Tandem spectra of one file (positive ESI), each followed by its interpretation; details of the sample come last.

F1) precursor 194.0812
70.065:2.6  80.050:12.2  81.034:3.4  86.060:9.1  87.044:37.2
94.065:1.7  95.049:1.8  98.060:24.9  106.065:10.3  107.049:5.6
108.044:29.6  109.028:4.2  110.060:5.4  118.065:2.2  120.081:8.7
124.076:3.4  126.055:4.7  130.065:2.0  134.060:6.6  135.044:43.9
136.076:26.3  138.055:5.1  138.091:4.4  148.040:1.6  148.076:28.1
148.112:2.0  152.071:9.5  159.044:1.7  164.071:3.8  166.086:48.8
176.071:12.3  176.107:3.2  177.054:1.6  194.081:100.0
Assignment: The ion is C10H12NO3+. tR 131 s.
Peak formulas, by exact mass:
70.065 C4H8N+
80.050 C5H6N+
81.034 C5H5O+
86.060 C4H8NO+
87.044 C4H7O2+
98.060 C5H8NO+ (C5H4O2 lost)
106.065 C7H8N+ (C3H4O3 lost)
107.049 C7H7O+ (C3H5NO2 lost)
108.044 C6H6NO+ (C4H6O2 lost)
109.028 C6H5O2+ (C4H7NO lost)
110.060 C6H8NO+ (C4H4O2 lost)
118.065 C8H8N+ (C2H4O3 lost)
120.081 C8H10N+ (C2H2O3 lost)
124.076 C7H10NO+ (C3H2O2 lost)
126.055 C6H8NO2+ (C4H4O lost)
130.065 C9H8N+ (CH2O2 + H2O lost)
134.060 C8H8NO+ (C2H4O2 lost)
135.044 C8H7O2+ (C2H5NO lost)
136.076 C8H10NO+ (C2H2O2 lost)
138.055 C7H8NO2+ (C3H4O lost)
138.091 C8H12NO+ (C2O2 lost)
148.076 C9H10NO+ (CH2O2 lost)
152.071 C8H10NO2+ (C2H2O lost)
164.071 C9H10NO2+ (CH2O lost)
166.086 C9H12NO2+ (CO lost)
176.071 C10H10NO2+ (H2O lost)
194.081 C10H12NO3+ precursor

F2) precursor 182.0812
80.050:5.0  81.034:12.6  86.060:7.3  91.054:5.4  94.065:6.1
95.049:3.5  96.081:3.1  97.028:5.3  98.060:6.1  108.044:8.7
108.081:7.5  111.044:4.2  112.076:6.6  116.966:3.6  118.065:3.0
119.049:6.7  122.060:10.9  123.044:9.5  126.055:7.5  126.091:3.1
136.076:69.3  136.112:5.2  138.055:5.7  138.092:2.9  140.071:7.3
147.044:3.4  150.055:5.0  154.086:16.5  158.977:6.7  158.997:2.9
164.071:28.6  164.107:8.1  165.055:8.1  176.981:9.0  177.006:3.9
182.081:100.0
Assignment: The ion is C9H12NO3+. tR 132 s.
Peak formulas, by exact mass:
80.050 C5H6N+
81.034 C5H5O+
86.060 C4H8NO+ (C5H4O2 lost)
91.054 C7H7+ (C2H5NO3 lost)
94.065 C6H8N+ (C3H4O3 lost)
95.049 C6H7O+ (C3H5NO2 lost)
96.081 C6H10N+ (C3H2O3 lost)
97.028 C5H5O2+ (C4H7NO lost)
98.060 C5H8NO+ (C4H4O2 lost)
108.044 C6H6NO+ (C3H6O2 lost)
108.081 C7H10N+ (C2H2O3 lost)
111.044 C6H7O2+ (C3H5NO lost)
112.076 C6H10NO+ (C3H2O2 lost)
118.065 C8H8N+ (CH2O2 + H2O lost)
119.049 C8H7O+ (CH5NO2 lost)
122.060 C7H8NO+ (C2H4O2 lost)
123.044 C7H7O2+ (C2H5NO lost)
126.055 C6H8NO2+ (C3H4O lost)
126.091 C7H12NO+ (C2O2 lost)
136.076 C8H10NO+ (CH2O2 lost)
138.055 C7H8NO2+ (C2H4O lost)
138.092 C8H12NO+ (CO2 lost)
140.071 C7H10NO2+ (C2H2O lost)
147.044 C9H7O2+ (H2O + NH3 lost)
150.055 C8H8NO2+ (CH4O lost)
154.086 C8H12NO2+ (CO lost)
164.071 C9H10NO2+ (H2O lost)
165.055 C9H9O3+ (NH3 lost)
182.081 C9H12NO3+ precursor
Candidates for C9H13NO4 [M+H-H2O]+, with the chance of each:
3-hydroxy-2-(pent-4-ynoylamino)butanoic acid, C#CCCC(=O)NC(C(=O)O)C(C)O: 6%
2-[[5-(hydroxymethyl)furan-2-yl]methylamino]propanoic acid, CC(NCc1ccc(CO)o1)C(=O)O: 4%
CC(O)C(NCc1ccco1)C(=O)O: 4%
not listed: 86%

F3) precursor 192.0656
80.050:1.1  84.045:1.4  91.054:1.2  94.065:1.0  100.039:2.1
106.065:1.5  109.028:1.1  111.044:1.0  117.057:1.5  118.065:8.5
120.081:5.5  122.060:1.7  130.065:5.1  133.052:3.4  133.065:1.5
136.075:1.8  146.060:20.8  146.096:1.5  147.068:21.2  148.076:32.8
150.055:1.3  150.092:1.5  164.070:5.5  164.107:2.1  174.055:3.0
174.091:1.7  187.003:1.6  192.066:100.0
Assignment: The ion is C10H10NO3+. tR 131 s.
Peak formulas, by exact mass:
84.045 C4H6NO+
100.039 C4H6NO2+ (C6H4O lost)
106.065 C7H8N+ (C3H2O3 lost)
118.065 C8H8N+ (C2H2O3 lost)
120.081 C8H10N+ (C2O3 lost)
122.060 C7H8NO+ (C3H2O2 lost)
130.065 C9H8N+ (CH2O3 lost)
133.052 C8H7NO+•
133.065 C9H9O+ (CHNO2 lost)
136.075 C8H10NO+ (C2O2 lost)
146.060 C9H8NO+ (CH2O2 lost)
147.068 C9H9NO+•
148.076 C9H10NO+ (CO2 lost)
150.055 C8H8NO2+ (C2H2O lost)
164.070 C9H10NO2+ (CO lost)
174.055 C10H8NO2+ (H2O lost)
192.066 C10H10NO3+ precursor

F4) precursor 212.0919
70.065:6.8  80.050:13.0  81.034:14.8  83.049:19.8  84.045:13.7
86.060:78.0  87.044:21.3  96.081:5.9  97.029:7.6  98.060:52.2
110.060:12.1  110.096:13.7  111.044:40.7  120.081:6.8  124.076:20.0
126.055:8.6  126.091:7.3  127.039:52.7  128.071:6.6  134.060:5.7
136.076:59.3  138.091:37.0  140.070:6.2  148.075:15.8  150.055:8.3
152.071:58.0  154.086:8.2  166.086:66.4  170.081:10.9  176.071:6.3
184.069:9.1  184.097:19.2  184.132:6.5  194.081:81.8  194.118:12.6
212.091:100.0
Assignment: The ion is C10H14NO4+. tR 132 s.
Peak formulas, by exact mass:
70.065 C4H8N+
80.050 C5H6N+
81.034 C5H5O+
83.049 C5H7O+
84.045 C4H6NO+
86.060 C4H8NO+
87.044 C4H7O2+
96.081 C6H10N+
97.029 C5H5O2+
98.060 C5H8NO+
110.060 C6H8NO+
110.096 C7H12N+
111.044 C6H7O2+
120.081 C8H10N+ (C2H4O4 lost)
124.076 C7H10NO+ (C3H4O3 lost)
126.055 C6H8NO2+ (C4H6O2 lost)
126.091 C7H12NO+ (C3H2O3 lost)
127.039 C6H7O3+ (C4H7NO lost)
128.071 C6H10NO2+ (C4H4O2 lost)
134.060 C8H8NO+ (C2H6O3 lost)
136.076 C8H10NO+ (C2H4O3 lost)
138.091 C8H12NO+ (C2H2O3 lost)
140.070 C7H10NO2+ (C3H4O2 lost)
148.075 C9H10NO+ (CH2O2 + H2O lost)
150.055 C8H8NO2+ (C2H6O2 lost)
152.071 C8H10NO2+ (C2H4O2 lost)
154.086 C8H12NO2+ (C2H2O2 lost)
166.086 C9H12NO2+ (CH2O2 lost)
170.081 C8H12NO3+ (C2H2O lost)
176.071 C10H10NO2+ (2 H2O lost)
184.097 C9H14NO3+ (CO lost)
194.081 C10H12NO3+ (H2O lost)
212.091 C10H14NO4+ precursor

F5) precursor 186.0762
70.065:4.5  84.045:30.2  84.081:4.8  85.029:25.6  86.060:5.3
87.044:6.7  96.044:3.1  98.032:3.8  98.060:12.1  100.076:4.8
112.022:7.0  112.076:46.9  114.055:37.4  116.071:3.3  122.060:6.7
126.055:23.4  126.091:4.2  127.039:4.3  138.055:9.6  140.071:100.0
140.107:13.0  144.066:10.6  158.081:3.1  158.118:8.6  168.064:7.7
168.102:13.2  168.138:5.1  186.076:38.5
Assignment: The ion is C8H12NO4+. tR 130 s.
Peak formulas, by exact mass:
70.065 C4H8N+
84.045 C4H6NO+
84.081 C5H10N+
85.029 C4H5O2+
86.060 C4H8NO+
87.044 C4H7O2+ (C4H5NO2 lost)
98.060 C5H8NO+ (C3H4O3 lost)
100.076 C5H10NO+ (C3H2O3 lost)
112.076 C6H10NO+ (C2H2O3 lost)
114.055 C5H8NO2+ (C3H4O2 lost)
122.060 C7H8NO+ (CH2O2 + H2O lost)
126.055 C6H8NO2+ (C2H4O2 lost)
127.039 C6H7O3+ (C2H5NO lost)
138.055 C7H8NO2+ (CH4O2 lost)
140.071 C7H10NO2+ (CH2O2 lost)
144.066 C6H10NO3+ (C2H2O lost)
186.076 C8H12NO4+ precursor

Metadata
MS platform: Q Exactive
Run type: pooled QC
Method: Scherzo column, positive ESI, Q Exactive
Dataset: Tomato Endophyte Positive Mode
